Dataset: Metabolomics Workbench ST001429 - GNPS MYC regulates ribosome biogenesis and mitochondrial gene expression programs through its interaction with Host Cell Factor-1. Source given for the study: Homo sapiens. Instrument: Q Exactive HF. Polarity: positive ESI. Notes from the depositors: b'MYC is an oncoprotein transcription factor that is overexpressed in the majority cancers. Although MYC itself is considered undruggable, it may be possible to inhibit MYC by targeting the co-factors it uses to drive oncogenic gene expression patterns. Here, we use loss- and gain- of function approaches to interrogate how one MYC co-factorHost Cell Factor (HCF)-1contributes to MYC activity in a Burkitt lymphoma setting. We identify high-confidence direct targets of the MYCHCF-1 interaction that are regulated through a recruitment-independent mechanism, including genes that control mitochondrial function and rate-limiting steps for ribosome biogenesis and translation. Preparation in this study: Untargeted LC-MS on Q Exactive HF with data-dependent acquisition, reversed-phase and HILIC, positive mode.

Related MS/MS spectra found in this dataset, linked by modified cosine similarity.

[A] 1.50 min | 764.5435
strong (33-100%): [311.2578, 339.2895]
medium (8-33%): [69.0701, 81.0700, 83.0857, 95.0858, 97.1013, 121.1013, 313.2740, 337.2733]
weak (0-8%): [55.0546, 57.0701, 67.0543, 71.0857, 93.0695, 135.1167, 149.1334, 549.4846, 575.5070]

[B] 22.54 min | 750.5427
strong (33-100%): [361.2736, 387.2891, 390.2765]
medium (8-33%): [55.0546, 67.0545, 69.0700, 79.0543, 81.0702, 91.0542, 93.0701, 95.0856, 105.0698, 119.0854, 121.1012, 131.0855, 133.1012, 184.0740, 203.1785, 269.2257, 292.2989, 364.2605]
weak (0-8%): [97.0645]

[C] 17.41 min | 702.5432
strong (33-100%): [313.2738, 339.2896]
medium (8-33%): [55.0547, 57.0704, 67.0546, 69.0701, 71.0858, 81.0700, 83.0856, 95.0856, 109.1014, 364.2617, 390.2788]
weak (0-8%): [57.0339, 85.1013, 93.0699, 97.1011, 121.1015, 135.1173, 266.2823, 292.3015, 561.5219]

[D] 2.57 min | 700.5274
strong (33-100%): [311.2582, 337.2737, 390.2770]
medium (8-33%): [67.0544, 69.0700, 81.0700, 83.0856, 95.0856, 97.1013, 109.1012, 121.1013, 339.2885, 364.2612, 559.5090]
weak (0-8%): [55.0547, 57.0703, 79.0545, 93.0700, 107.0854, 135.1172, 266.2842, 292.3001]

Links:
C = D +H2 (2.0158)
A = D +CH4O3 (64.0161)
B = C +C4 (47.9995)

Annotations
D: Assigned ions: 390.2770 C20H41NO4P+, 364.2612 C18H39NO4P+, 337.2737 C21H37O3+, 311.2582 C19H35O3+. Lipid PE O-34:3 (C39H74NO7P, [M+H]+); chains and positions are not fixed.
C: Peaks explained: 364.2617 C18H39NO4P+, 339.2896 C21H39O3+, 313.2738 C19H37O3+, 69.0701 C5H9+. Lipid PE O-34:2 (C39H76NO7P, [M+H]+); chains and positions are not fixed.
A: C40H79NO10P+; most likely C40H75O10P as [M+NH4]+. No structure assigned. Class: Glycerophospholipids.
B: Composition C43H77NO7P+; not identified further. Class: Glycerophospholipids.
